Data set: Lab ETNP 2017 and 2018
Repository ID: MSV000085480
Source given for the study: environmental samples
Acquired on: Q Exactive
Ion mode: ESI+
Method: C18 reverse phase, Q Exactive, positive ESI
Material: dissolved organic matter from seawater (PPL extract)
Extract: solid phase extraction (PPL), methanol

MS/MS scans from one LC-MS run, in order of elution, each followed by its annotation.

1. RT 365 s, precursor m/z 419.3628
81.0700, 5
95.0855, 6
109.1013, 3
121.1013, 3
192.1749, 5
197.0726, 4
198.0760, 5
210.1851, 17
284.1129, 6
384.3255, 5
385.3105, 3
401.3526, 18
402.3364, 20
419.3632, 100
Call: The ion is C26H47N2O2+.
Peak assignments: 419.3632 = precursor | 402.3364 = C26H44NO2+ (NH3 lost) | 401.3526 = C26H45N2O+ (H2O lost) | 384.3255 = C26H42NO+ (H2O + NH3 lost) | 210.1851 = C13H24NO+ | 192.1749 = C13H22N+ | 121.1013 = C9H13+ | 109.1013 = C8H13+ | 95.0855 = C7H11+ | 81.0700 = C6H9+

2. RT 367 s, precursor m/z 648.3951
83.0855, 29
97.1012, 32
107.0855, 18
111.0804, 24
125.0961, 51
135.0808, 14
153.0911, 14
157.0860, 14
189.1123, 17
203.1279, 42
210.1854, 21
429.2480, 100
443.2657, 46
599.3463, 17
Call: The ion is C32H58NO12+.
Peak assignments: 443.2657 = C23H39O8+ | 429.2480 = C22H37O8+ | 210.1854 = C13H24NO+ | 203.1279 = C10H19O4+ | 189.1123 = C9H17O4+ | 157.0860 = C8H13O3+ | 153.0911 = C9H13O2+ | 135.0808 = C9H11O+ | 125.0961 = C8H13O+ | 111.0804 = C7H11O+ | 107.0855 = C8H11+ | 97.1012 = C7H13+ | 83.0855 = C6H11+

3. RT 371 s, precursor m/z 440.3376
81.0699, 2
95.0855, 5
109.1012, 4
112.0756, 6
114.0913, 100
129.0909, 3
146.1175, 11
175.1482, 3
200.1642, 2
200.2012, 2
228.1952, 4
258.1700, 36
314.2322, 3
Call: Ion formula probably C25H46NO5+.
Peak assignments: 258.1700 = C13H24NO4+ | 146.1175 = C7H16NO2+ | 114.0913 = C6H12NO+ | 112.0756 = C6H10NO+ | 109.1012 = C8H13+ | 95.0855 = C7H11+

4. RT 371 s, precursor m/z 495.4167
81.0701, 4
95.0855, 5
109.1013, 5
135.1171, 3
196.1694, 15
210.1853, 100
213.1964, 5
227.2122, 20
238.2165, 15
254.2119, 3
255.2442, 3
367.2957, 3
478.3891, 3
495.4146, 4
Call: The ion is C29H55N2O4+.
Peak assignments: 495.4146 = precursor | 238.2165 = C15H28NO+ | 227.2122 = C13H27N2O+ | 213.1964 = C12H25N2O+ | 210.1853 = C13H24NO+ | 196.1694 = C12H22NO+ | 109.1013 = C8H13+ | 95.0855 = C7H11+

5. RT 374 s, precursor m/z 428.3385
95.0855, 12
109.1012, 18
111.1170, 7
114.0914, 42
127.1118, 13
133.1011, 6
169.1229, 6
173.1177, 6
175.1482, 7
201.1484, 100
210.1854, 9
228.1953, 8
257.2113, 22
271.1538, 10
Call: The ion is C24H46NO5+. Likely class: Glycerolipids.
Peak assignments: 271.1538 = C14H23O5+ | 257.2113 = C15H29O3+ | 228.1953 = C13H26NO2+ | 210.1854 = C13H24NO+ | 201.1484 = C11H21O3+ | 175.1482 = C13H19+ | 173.1177 = C9H17O3+ | 169.1229 = C10H17O2+ | 133.1011 = C10H13+ | 127.1118 = C8H15O+ | 111.1170 = C8H15+ | 109.1012 = C8H13+ | 95.0855 = C7H11+

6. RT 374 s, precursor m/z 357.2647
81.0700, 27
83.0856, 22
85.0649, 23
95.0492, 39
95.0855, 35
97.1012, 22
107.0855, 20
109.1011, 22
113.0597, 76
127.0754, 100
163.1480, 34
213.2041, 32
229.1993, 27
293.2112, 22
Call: The ion is C20H37O5+.
Peak assignments: 293.2112 = C18H29O3+ (C2H8O2 lost) | 163.1480 = C12H19+ | 127.0754 = C7H11O2+ | 113.0597 = C6H9O2+ | 109.1011 = C8H13+ | 107.0855 = C8H11+ | 97.1012 = C7H13+ | 95.0855 = C7H11+ | 95.0492 = C6H7O+ | 85.0649 = C5H9O+ | 83.0856 = C6H11+ | 81.0700 = C6H9+

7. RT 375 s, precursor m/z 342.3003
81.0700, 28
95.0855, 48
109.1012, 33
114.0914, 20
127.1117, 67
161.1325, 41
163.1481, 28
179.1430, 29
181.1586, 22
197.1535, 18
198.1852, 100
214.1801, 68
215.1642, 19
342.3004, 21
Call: The ion is C20H40NO3+.
Peak assignments: 342.3004 = precursor | 215.1642 = C12H23O3+ | 214.1801 = C12H24NO2+ | 198.1852 = C12H24NO+ | 197.1535 = C12H21O2+ | 181.1586 = C12H21O+ | 179.1430 = C12H19O+ | 163.1481 = C12H19+ | 161.1325 = C12H17+ | 127.1117 = C8H15O+ | 114.0914 = C6H12NO+ | 109.1012 = C8H13+ | 95.0855 = C7H11+ | 81.0700 = C6H9+

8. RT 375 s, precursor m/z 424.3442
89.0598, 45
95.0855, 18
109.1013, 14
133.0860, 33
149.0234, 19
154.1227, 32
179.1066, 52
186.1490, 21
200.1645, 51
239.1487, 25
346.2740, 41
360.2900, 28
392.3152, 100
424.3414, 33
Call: The ion is C25H46NO4+.
Peak assignments: 424.3414 = precursor | 392.3152 = C24H42NO3+ (CH4O lost) | 360.2900 = C23H38NO2+ (C2H8O2 lost) | 346.2740 = C22H36NO2+ (C3H10O2 lost) | 200.1645 = C11H22NO2+ | 186.1490 = C10H20NO2+ | 179.1066 = C11H15O2+ | 154.1227 = C9H16NO+ | 149.0234 = C8H5O3+ | 109.1013 = C8H13+ | 95.0855 = C7H11+

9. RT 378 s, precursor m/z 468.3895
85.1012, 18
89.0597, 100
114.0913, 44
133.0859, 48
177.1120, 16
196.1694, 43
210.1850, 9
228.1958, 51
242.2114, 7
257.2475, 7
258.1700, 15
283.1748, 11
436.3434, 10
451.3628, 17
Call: The ion is C24H54NO7+. Likely class: Organooxygen compounds.
Peak assignments: 451.3628 = C24H51O7+ (NH3 lost) | 283.1748 = C12H27O7+ | 257.2475 = C16H33O2+ | 242.2114 = C14H28NO2+ | 228.1958 = C13H26NO2+ | 210.1850 = C13H24NO+ | 196.1694 = C12H22NO+ | 85.1012 = C6H13+

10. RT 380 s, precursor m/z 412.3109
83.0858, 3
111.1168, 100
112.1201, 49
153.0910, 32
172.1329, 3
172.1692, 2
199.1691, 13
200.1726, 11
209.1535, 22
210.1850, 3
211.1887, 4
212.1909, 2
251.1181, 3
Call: Unknown.

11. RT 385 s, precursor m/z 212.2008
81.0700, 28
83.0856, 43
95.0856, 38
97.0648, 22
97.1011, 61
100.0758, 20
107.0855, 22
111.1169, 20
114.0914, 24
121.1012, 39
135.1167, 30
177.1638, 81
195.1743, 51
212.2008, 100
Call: The ion is C13H26NO+.
Peak assignments: 212.2008 = precursor | 195.1743 = C13H23O+ (NH3 lost) | 177.1638 = C13H21+ (H2O + NH3 lost) | 135.1167 = C10H15+ (C3H11NO lost) | 114.0914 = C6H12NO+ (C7H14 lost) | 111.1169 = C8H15+ | 107.0855 = C8H11+ | 100.0758 = C5H10NO+ | 97.1011 = C7H13+ | 97.0648 = C6H9O+ | 95.0856 = C7H11+ | 83.0856 = C6H11+ | 81.0700 = C6H9+

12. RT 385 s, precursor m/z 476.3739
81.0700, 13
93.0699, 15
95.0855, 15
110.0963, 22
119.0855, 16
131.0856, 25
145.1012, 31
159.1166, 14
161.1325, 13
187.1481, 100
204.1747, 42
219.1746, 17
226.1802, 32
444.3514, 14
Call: The ion is C29H50NO4+.
Peak assignments: 226.1802 = C13H24NO2+ | 219.1746 = C15H23O+ | 204.1747 = C14H22N+ | 187.1481 = C14H19+ | 161.1325 = C12H17+ | 159.1166 = C12H15+ | 145.1012 = C11H13+ | 131.0856 = C10H11+ | 119.0855 = C9H11+ | 110.0963 = C7H12N+ | 95.0855 = C7H11+ | 93.0699 = C7H9+ | 81.0700 = C6H9+

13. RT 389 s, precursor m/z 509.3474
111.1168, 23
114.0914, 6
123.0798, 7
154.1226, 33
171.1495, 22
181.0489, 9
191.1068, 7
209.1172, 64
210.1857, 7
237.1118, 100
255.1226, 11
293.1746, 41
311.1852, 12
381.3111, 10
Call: The ion is C29H49O7+. This ion alone may not settle the call.
Peak assignments: 311.1852 = C17H27O5+ | 293.1746 = C17H25O4+ | 255.1226 = C13H19O5+ | 237.1118 = C13H17O4+ | 209.1172 = C12H17O3+ | 191.1068 = C12H15O2+ | 181.0489 = C9H9O4+ | 123.0798 = C8H11O+ | 111.1168 = C8H15+

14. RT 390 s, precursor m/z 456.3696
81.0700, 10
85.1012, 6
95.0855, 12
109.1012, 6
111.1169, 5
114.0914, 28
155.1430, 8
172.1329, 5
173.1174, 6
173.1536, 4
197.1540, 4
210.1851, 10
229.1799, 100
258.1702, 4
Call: The ion is C26H50NO5+. Likely class: Glycerolipids.
Peak assignments: 258.1702 = C13H24NO4+ | 229.1799 = C13H25O3+ | 210.1851 = C13H24NO+ | 173.1174 = C9H17O3+ | 172.1329 = C9H18NO2+ | 155.1430 = C10H19O+ | 111.1169 = C8H15+ | 109.1012 = C8H13+ | 95.0855 = C7H11+ | 85.1012 = C6H13+ | 81.0700 = C6H9+

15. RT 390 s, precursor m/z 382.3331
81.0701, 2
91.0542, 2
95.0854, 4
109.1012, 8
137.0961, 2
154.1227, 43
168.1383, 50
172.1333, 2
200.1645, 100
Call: Ion C23H44NO3+, likely [M+H]+ of C23H43NO3; structure open.
Peak assignments: 200.1645 = C11H22NO2+ | 168.1383 = C10H18NO+ | 154.1227 = C9H16NO+ | 109.1012 = C8H13+ | 95.0854 = C7H11+

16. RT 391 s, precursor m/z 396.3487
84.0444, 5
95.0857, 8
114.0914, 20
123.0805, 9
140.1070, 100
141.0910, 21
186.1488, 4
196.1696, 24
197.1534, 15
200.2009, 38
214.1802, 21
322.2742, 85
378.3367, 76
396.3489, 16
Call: Ion formula probably C24H46NO3+.
Peak assignments: 396.3489 = precursor | 378.3367 = C24H44NO2+ (H2O lost) | 322.2742 = C20H36NO2+ (C4H10O lost) | 214.1802 = C12H24NO2+ | 200.2009 = C12H26NO+ | 197.1534 = C12H21O2+ | 196.1696 = C12H22NO+ | 186.1488 = C10H20NO2+ | 141.0910 = C8H13O2+ | 140.1070 = C8H14NO+ | 123.0805 = C8H11O+ | 114.0914 = C6H12NO+ | 95.0857 = C7H11+ | 84.0444 = C4H6NO+

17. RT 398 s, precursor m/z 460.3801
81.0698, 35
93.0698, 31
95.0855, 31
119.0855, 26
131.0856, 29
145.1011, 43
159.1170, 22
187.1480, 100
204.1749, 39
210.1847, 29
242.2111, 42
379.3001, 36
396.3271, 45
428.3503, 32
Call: The ion is C29H50NO3+.
Peak assignments: 428.3503 = C28H46NO2+ (CH4O lost) | 396.3271 = C27H42NO+ (C2H8O2 lost) | 379.3001 = C27H39O+ (C2H11NO2 lost) | 242.2111 = C14H28NO2+ | 210.1847 = C13H24NO+ | 204.1749 = C14H22N+ | 187.1480 = C14H19+ | 159.1170 = C12H15+ | 145.1011 = C11H13+ | 131.0856 = C10H11+ | 119.0855 = C9H11+ | 95.0855 = C7H11+ | 93.0698 = C7H9+ | 81.0698 = C6H9+

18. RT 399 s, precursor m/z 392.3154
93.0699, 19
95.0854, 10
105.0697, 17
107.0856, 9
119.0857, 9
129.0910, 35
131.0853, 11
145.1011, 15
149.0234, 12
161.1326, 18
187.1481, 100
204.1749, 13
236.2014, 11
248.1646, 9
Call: Ion formula probably C24H42NO3+.
Peak assignments: 248.1646 = C15H22NO2+ | 236.2014 = C15H26NO+ | 204.1749 = C14H22N+ | 187.1481 = C14H19+ | 161.1326 = C12H17+ | 149.0234 = C8H5O3+ | 145.1011 = C11H13+ | 131.0853 = C10H11+ | 129.0910 = C7H13O2+ | 119.0857 = C9H11+ | 107.0856 = C8H11+ | 105.0697 = C8H9+ | 95.0854 = C7H11+ | 93.0699 = C7H9+

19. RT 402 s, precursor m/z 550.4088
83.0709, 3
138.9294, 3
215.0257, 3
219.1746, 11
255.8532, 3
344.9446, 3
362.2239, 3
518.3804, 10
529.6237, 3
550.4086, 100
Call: No confident match or formula.

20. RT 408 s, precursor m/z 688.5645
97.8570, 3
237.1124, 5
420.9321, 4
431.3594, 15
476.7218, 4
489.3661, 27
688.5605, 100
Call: Not annotated.

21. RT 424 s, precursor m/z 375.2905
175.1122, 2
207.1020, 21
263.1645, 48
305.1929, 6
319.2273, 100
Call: The ion is C24H39O3+.
Peak assignments: 319.2273 = C20H31O3+ (C4H8 lost) | 263.1645 = C16H23O3+ | 207.1020 = C12H15O3+
